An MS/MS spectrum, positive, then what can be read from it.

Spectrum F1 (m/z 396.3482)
86.0967 (100, C5H12N+), 132.1026 (63, C6H14NO2+), 103.0393 (25), 278.2849 (25), 81.0702 (19, C6H9+), 95.0858 (18, C7H11+), 142.1234 (15), 57.0341 (15), 69.0704 (14, C5H9+), 60.0450 (14), 282.2799 (13), 306.2801 (12), 116.1075 (12), 67.0547 (12, C5H7+)
-> Tentative: FA 18:1 amide of leucine (C24H45NO3, [M+H]+). The chain is known only by its carbons and double bonds. Observed at 5.8 min.

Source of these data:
Organism: Mus musculus
Acquired on: Q-Exactive
Sample: genotype: Apoe knockout; material: feces
Dataset: ApoEKO IHC mousegut
